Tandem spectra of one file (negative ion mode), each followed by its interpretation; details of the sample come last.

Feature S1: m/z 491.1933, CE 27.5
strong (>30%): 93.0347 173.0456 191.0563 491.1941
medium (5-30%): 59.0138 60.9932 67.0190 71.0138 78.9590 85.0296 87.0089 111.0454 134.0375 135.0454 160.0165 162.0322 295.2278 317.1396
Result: Likely formula C25H32O10 ([M-H]-, ion C25H31O10-).
Annotated peaks: 59.0138 = C2H3O2-; 60.9932 = CHO3-; 67.0190 = C4H3O-; 71.0138 = C3H3O2-; 85.0296 = C4H5O2-; 87.0089 = C3H3O3-; 93.0347 = C6H5O-; 111.0454 = C6H7O2-; 134.0375 = C8H6O2-•; 135.0454 = C8H7O2-; 173.0456 = C7H9O5-; 191.0563 = C7H11O6-; 317.1396 = C18H21O5-; 491.1941 = C25H31O10- precursor

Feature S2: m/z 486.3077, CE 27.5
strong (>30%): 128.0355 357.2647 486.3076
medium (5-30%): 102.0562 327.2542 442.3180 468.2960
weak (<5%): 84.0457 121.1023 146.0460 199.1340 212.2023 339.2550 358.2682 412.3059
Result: Composition C25H44NO8-; not identified further. Likely class: Carboxylic acids and derivatives.
Annotated peaks: 84.0457 = C4H6NO-; 102.0562 = C4H8NO2-; 121.1023 = C9H13-; 128.0355 = C5H6NO3-; 146.0460 = C5H8NO4-; 199.1340 = C11H19O3-; 212.2023 = C13H26NO-; 327.2542 = C19H35O4-; 339.2550 = C20H35O4-; 357.2647 = C20H37O5-; 442.3180 = C24H44NO6- loss of CO2; 486.3076 = C25H44NO8- precursor

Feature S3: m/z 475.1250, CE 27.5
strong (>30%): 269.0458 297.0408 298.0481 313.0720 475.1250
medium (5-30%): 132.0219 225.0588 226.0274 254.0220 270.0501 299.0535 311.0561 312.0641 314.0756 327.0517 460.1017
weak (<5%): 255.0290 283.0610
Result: Likely formula C23H24O11 ([M-H]-, ion C23H23O11-).
Annotated peaks: 269.0458 = C15H9O5-; 283.0610 = C16H11O5-; 297.0408 = C16H9O6-; 298.0481 = C16H10O6-•; 311.0561 = C17H11O6-; 313.0720 = C17H13O6-; 327.0517 = C17H11O7-; 475.1250 = C23H23O11- precursor

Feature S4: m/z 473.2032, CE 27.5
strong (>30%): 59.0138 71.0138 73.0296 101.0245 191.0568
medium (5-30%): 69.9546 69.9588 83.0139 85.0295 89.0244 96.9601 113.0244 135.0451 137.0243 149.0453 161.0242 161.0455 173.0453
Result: Composition C22H33O11-; not identified further.
Annotated peaks: 59.0138 = C2H3O2-; 71.0138 = C3H3O2-; 73.0296 = C3H5O2-; 83.0139 = C4H3O2-; 85.0295 = C4H5O2-; 89.0244 = C3H5O3-; 101.0245 = C4H5O3-; 113.0244 = C5H5O3-; 135.0451 = C8H7O2-; 137.0243 = C7H5O3-; 149.0453 = C5H9O5-; 161.0242 = C9H5O3-; 161.0455 = C6H9O5-; 173.0453 = C7H9O5-; 191.0568 = C7H11O6-

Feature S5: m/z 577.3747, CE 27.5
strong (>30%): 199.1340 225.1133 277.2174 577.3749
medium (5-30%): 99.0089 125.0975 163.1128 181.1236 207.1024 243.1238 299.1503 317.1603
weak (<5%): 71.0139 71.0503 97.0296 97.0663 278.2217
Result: Composition C33H53O8-; not identified further.
Annotated peaks: 71.0139 = C3H3O2-; 71.0503 = C4H7O-; 97.0296 = C5H5O2-; 97.0663 = C6H9O-; 99.0089 = C4H3O3-; 125.0975 = C8H13O-; 163.1128 = C11H15O-; 181.1236 = C11H17O2-; 199.1340 = C11H19O3-; 207.1024 = C12H15O3-; 225.1133 = C12H17O4-; 243.1238 = C12H19O5-; 277.2174 = C18H29O2-; 299.1503 = C15H23O6-; 577.3749 = C33H53O8- precursor

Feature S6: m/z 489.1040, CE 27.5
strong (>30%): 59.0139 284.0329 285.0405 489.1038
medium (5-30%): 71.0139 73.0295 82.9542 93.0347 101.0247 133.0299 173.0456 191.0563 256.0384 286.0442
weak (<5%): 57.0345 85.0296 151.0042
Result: Likely formula C23H22O12 ([M-H]-, ion C23H21O12-). Likely class: Flavonoids.
Annotated peaks: 57.0345 = C3H5O-; 59.0139 = C2H3O2-; 71.0139 = C3H3O2-; 73.0295 = C3H5O2-; 85.0296 = C4H5O2-; 93.0347 = C6H5O-; 101.0247 = C4H5O3-; 133.0299 = C8H5O2-; 173.0456 = C7H9O5-; 191.0563 = C7H11O6-; 284.0329 = C15H8O6-•; 285.0405 = C15H9O6-; 489.1038 = C23H21O12- precursor

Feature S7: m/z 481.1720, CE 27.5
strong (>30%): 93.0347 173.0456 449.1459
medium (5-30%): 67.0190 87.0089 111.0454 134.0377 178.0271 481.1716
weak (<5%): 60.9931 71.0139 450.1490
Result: Likely formula C23H30O11 ([M-H]-, ion C23H29O11-).
Annotated peaks: 60.9931 = CHO3-; 67.0190 = C4H3O-; 71.0139 = C3H3O2-; 87.0089 = C3H3O3-; 93.0347 = C6H5O-; 111.0454 = C6H7O2-; 173.0456 = C7H9O5-; 449.1459 = C22H25O10- loss of CH4O; 481.1716 = C23H29O11- precursor

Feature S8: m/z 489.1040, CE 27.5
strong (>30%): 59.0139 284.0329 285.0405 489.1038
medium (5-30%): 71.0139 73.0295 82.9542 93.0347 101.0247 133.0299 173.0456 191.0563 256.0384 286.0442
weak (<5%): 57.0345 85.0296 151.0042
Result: Likely formula C23H22O12 ([M-H]-, ion C23H21O12-).
Annotated peaks: 57.0345 = C3H5O-; 59.0139 = C2H3O2-; 71.0139 = C3H3O2-; 73.0295 = C3H5O2-; 85.0296 = C4H5O2-; 93.0347 = C6H5O-; 101.0247 = C4H5O3-; 133.0299 = C8H5O2-; 173.0456 = C7H9O5-; 191.0563 = C7H11O6-; 284.0329 = C15H8O6-•; 285.0405 = C15H9O6-; 489.1038 = C23H21O12- precursor

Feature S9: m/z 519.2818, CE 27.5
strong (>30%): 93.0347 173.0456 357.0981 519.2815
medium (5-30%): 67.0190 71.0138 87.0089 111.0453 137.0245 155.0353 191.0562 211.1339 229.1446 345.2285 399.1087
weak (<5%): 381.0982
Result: Composition C25H43O11-; not identified further.
Annotated peaks: 67.0190 = C4H3O-; 71.0138 = C3H3O2-; 87.0089 = C3H3O3-; 93.0347 = C6H5O-; 111.0453 = C6H7O2-; 137.0245 = C7H5O3-; 155.0353 = C7H7O4-; 173.0456 = C7H9O5-; 191.0562 = C7H11O6-; 211.1339 = C12H19O3-; 229.1446 = C12H21O4-; 345.2285 = C18H33O6-; 519.2815 = C25H43O11- precursor

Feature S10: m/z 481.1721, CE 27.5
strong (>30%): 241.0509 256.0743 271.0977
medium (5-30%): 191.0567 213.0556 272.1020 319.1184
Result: Likely formula C23H30O11 ([M-H]-, ion C23H29O11-).
Structure candidates for C23H30O11 [M-H]-, most likely first: COc1cc(C(CO)C(O)c2ccc(OC3OC(CO)C(O)C(O)C3O)c(OC)c2)ccc1O: 19%; COc1cc(C(O)C(CO)c2ccc(OC3OC(CO)C(O)C(O)C3O)c(OC)c2)ccc1O (in silico): 7%; something else: 74%
Annotated peaks: 191.0567 = C7H11O6-; 213.0556 = C13H9O3-; 241.0509 = C14H9O4-; 256.0743 = C15H12O4-•; 271.0977 = C16H15O4-

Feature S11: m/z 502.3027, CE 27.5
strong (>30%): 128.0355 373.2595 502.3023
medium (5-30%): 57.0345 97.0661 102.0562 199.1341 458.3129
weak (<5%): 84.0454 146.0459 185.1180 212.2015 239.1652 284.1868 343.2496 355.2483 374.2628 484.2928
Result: Composition C25H44NO9-; not identified further.
Annotated peaks: 57.0345 = C3H5O-; 84.0454 = C4H6NO-; 97.0661 = C6H9O-; 102.0562 = C4H8NO2-; 128.0355 = C5H6NO3-; 146.0459 = C5H8NO4-; 185.1180 = C10H17O3-; 199.1341 = C11H19O3-; 239.1652 = C14H23O3-; 284.1868 = C15H26NO4-; 343.2496 = C19H35O5-; 373.2595 = C20H37O6-; 458.3129 = C24H44NO7- loss of CO2; 484.2928 = C25H42NO8- loss of H2O; 502.3023 = C25H44NO9- precursor

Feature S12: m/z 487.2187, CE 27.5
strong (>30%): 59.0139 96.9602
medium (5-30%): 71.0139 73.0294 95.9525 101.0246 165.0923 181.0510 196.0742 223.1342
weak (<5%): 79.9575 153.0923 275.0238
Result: Composition C23H35O11-; not identified further.
Annotated peaks: 59.0139 = C2H3O2-; 71.0139 = C3H3O2-; 73.0294 = C3H5O2-; 101.0246 = C4H5O3-; 153.0923 = C9H13O2-; 165.0923 = C10H13O2-; 181.0510 = C9H9O4-; 223.1342 = C13H19O3-

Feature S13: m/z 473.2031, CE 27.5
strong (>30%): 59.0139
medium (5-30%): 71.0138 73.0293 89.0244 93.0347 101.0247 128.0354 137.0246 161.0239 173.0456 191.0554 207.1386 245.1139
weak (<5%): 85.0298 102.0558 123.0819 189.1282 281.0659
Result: Likely formula C22H34O11 ([M-H]-, ion C22H33O11-).
Annotated peaks: 59.0139 = C2H3O2-; 71.0138 = C3H3O2-; 73.0293 = C3H5O2-; 85.0298 = C4H5O2-; 89.0244 = C3H5O3-; 93.0347 = C6H5O-; 101.0247 = C4H5O3-; 123.0819 = C8H11O-; 137.0246 = C7H5O3-; 161.0239 = C9H5O3-; 173.0456 = C7H9O5-; 189.1282 = C13H17O-; 207.1386 = C13H19O2-

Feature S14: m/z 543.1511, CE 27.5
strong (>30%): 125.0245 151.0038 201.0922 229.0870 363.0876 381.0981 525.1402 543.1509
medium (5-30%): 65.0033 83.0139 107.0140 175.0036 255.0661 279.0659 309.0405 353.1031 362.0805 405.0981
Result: Likely formula C27H28O12 ([M-H]-, ion C27H27O12-).
Annotated peaks: 65.0033 = C4HO-; 83.0139 = C4H3O2-; 125.0245 = C6H5O3-; 201.0922 = C13H13O2-; 229.0870 = C14H13O3-; 255.0661 = C15H11O4-; 309.0405 = C17H9O6-; 353.1031 = C20H17O6-; 362.0805 = C21H14O6-•; 363.0876 = C21H15O6-; 381.0981 = C21H17O7-; 405.0981 = C23H17O7-; 525.1402 = C27H25O11- loss of H2O; 543.1509 = C27H27O12- precursor

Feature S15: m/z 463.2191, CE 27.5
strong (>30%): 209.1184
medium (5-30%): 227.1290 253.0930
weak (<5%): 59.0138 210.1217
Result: Likely formula C21H36O11 ([M-H]-, ion C21H35O11-).
Annotated peaks: 59.0138 = C2H3O2-; 209.1184 = C12H17O3-; 227.1290 = C12H19O4-; 253.0930 = C9H17O8-

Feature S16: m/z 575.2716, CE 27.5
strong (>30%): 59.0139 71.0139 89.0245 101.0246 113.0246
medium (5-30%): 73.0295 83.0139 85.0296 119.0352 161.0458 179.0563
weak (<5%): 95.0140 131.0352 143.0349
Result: Composition C27H43O13-; not identified further.
Annotated peaks: 59.0139 = C2H3O2-; 71.0139 = C3H3O2-; 73.0295 = C3H5O2-; 83.0139 = C4H3O2-; 85.0296 = C4H5O2-; 89.0245 = C3H5O3-; 95.0140 = C5H3O2-; 101.0246 = C4H5O3-; 113.0246 = C5H5O3-; 119.0352 = C4H7O4-; 131.0352 = C5H7O4-; 143.0349 = C6H7O4-; 161.0458 = C6H9O5-; 179.0563 = C6H11O6-

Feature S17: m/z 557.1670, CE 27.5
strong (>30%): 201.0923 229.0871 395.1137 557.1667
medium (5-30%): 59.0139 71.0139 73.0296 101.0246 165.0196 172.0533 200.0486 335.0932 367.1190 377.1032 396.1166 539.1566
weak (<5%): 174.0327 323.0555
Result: Likely formula C28H30O12 ([M-H]-, ion C28H29O12-).
Annotated peaks: 59.0139 = C2H3O2-; 71.0139 = C3H3O2-; 73.0296 = C3H5O2-; 101.0246 = C4H5O3-; 165.0196 = C8H5O4-; 172.0533 = C11H8O2-•; 201.0923 = C13H13O2-; 229.0871 = C14H13O3-; 335.0932 = C20H15O5-; 367.1190 = C21H19O6-; 377.1032 = C22H17O6-; 395.1137 = C22H19O7-; 539.1566 = C28H27O11- loss of H2O; 557.1667 = C28H29O12- precursor

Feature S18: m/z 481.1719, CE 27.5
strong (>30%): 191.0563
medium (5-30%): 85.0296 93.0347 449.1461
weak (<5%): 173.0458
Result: Likely formula C23H30O11 ([M-H]-, ion C23H29O11-). Likely class: Organooxygen compounds.
Annotated peaks: 85.0296 = C4H5O2-; 93.0347 = C6H5O-; 173.0458 = C7H9O5-; 191.0563 = C7H11O6-; 449.1461 = C22H25O10- loss of CH4O

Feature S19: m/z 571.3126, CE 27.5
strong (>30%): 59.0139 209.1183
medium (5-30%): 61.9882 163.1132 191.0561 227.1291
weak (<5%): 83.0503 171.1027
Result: Composition C29H47O11-; not identified further.
Annotated peaks: 59.0139 = C2H3O2-; 83.0503 = C5H7O-; 163.1132 = C11H15O-; 171.1027 = C9H15O3-; 191.0561 = C7H11O6-; 209.1183 = C12H17O3-; 227.1291 = C12H19O4-

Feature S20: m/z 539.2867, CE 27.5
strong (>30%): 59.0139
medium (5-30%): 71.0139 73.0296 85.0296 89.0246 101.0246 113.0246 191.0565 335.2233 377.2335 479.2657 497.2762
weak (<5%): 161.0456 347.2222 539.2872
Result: Composition C28H43O10-; not identified further.
Annotated peaks: 59.0139 = C2H3O2-; 71.0139 = C3H3O2-; 73.0296 = C3H5O2-; 85.0296 = C4H5O2-; 89.0246 = C3H5O3-; 101.0246 = C4H5O3-; 113.0246 = C5H5O3-; 161.0456 = C6H9O5-; 191.0565 = C7H11O6-; 335.2233 = C20H31O4-; 377.2335 = C22H33O5-; 479.2657 = C26H39O8- loss of C2H4O2; 497.2762 = C26H41O9- loss of C2H2O; 539.2872 = C28H43O10- precursor

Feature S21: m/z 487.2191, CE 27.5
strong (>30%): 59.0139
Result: Ion formula probably C23H35O11-.
Annotated peaks: 59.0139 = C2H3O2-

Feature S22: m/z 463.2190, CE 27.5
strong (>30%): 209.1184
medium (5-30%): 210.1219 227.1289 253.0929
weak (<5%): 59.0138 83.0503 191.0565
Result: Likely formula C21H36O11 ([M-H]-, ion C21H35O11-).
Annotated peaks: 59.0138 = C2H3O2-; 83.0503 = C5H7O-; 191.0565 = C7H11O6-; 209.1184 = C12H17O3-; 227.1289 = C12H19O4-; 253.0929 = C9H17O8-

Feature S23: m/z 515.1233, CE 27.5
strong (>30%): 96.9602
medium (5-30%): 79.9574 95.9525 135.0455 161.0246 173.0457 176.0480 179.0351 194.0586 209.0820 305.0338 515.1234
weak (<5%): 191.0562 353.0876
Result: Likely formula C22H28O12S ([M-H]-, ion C22H27O12S-).
Structure candidates for C22H28O12S [M-H]-, most likely first: COc1cc(C(O)C(COS(=O)(=O)O)Oc2c(OC)cc(C=CCO)cc2OC)cc(OC)c1O (in silico): 11%; COc1cc(C(OS(=O)(=O)O)C(CO)Oc2c(OC)cc(C=CCO)cc2OC)cc(OC)c1O (in silico): 5%; something else: 84%
Annotated peaks: 96.9602 = HO4S-; 135.0455 = C8H7O2-; 161.0246 = C9H5O3-; 173.0457 = C7H9O5-; 176.0480 = C10H8O3-•; 179.0351 = C9H7O4-; 191.0562 = C7H11O6-; 194.0586 = C10H10O4-•; 209.0820 = C11H13O4-; 305.0338 = C11H13O8S-; 353.0876 = C16H17O9-; 515.1234 = C22H27O12S- precursor

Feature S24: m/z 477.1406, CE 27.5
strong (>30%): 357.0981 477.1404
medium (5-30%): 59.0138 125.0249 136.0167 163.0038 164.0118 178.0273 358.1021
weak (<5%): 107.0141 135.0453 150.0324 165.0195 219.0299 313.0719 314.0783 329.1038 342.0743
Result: Likely formula C23H26O11 ([M-H]-, ion C23H25O11-).
Annotated peaks: 59.0138 = C2H3O2-; 125.0249 = C6H5O3-; 135.0453 = C8H7O2-; 136.0167 = C7H4O3-•; 165.0195 = C8H5O4-; 219.0299 = C11H7O5-; 313.0719 = C17H13O6-; 329.1038 = C18H17O6-; 357.0981 = C19H17O7-; 477.1404 = C23H25O11- precursor

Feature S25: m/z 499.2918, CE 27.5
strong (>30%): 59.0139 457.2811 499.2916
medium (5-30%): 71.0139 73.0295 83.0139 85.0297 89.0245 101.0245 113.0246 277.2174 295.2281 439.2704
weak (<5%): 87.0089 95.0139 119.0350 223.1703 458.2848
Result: Composition C26H43O9-; not identified further.
Annotated peaks: 59.0139 = C2H3O2-; 71.0139 = C3H3O2-; 73.0295 = C3H5O2-; 83.0139 = C4H3O2-; 85.0297 = C4H5O2-; 87.0089 = C3H3O3-; 89.0245 = C3H5O3-; 95.0139 = C5H3O2-; 101.0245 = C4H5O3-; 113.0246 = C5H5O3-; 119.0350 = C4H7O4-; 223.1703 = C14H23O2-; 277.2174 = C18H29O2-; 295.2281 = C18H31O3-; 439.2704 = C24H39O7- loss of C2H4O2; 457.2811 = C24H41O8- loss of C2H2O; 499.2916 = C26H43O9- precursor

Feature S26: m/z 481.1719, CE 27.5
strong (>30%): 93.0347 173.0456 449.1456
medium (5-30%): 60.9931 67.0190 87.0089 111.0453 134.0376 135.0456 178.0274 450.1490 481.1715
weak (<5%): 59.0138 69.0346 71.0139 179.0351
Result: Likely formula C23H30O11 ([M-H]-, ion C23H29O11-).
Annotated peaks: 59.0138 = C2H3O2-; 60.9931 = CHO3-; 67.0190 = C4H3O-; 69.0346 = C4H5O-; 71.0139 = C3H3O2-; 87.0089 = C3H3O3-; 93.0347 = C6H5O-; 111.0453 = C6H7O2-; 135.0456 = C8H7O2-; 173.0456 = C7H9O5-; 179.0351 = C9H7O4-; 449.1456 = C22H25O10- loss of CH4O; 481.1715 = C23H29O11- precursor

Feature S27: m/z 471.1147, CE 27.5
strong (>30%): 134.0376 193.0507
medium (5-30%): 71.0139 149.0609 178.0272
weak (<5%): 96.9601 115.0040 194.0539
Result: Likely formula C20H24O13 ([M-H]-, ion C20H23O13-).
Structure candidates for C20H24O13 [M-H]-, most likely first: COc1cc(C=CC(=O)OC(CC(=O)O)C(=O)O)ccc1OC1OC(CO)C(O)C(O)C1O (in silico): 13%; something else: 87%
Annotated peaks: 71.0139 = C3H3O2-; 115.0040 = C4H3O4-; 134.0376 = C8H6O2-•; 149.0609 = C9H9O2-; 178.0272 = C9H6O4-•; 193.0507 = C10H9O4-

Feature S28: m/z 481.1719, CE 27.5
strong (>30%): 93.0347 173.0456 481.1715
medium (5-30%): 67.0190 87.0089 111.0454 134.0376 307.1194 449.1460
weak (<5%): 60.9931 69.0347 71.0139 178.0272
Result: Likely formula C23H30O11 ([M-H]-, ion C23H29O11-).
Annotated peaks: 60.9931 = CHO3-; 67.0190 = C4H3O-; 69.0347 = C4H5O-; 71.0139 = C3H3O2-; 87.0089 = C3H3O3-; 93.0347 = C6H5O-; 111.0454 = C6H7O2-; 134.0376 = C8H6O2-•; 173.0456 = C7H9O5-; 307.1194 = C16H19O6-; 449.1460 = C22H25O10- loss of CH4O; 481.1715 = C23H29O11- precursor

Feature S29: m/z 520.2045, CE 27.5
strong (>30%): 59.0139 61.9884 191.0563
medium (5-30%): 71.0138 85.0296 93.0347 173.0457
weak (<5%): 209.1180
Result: Precursor ion composition C22H34NO13-; no structure assigned.
Annotated peaks: 59.0139 = C2H3O2-; 71.0138 = C3H3O2-; 85.0296 = C4H5O2-; 93.0347 = C6H5O-; 173.0457 = C7H9O5-; 191.0563 = C7H11O6-; 209.1180 = C12H17O3-

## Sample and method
Study organism: Juncus setchuensis
MS platform: Q Exactive
Project: Reference metabolome of Juncus setchuensis, several tissues, redundant spectra removed
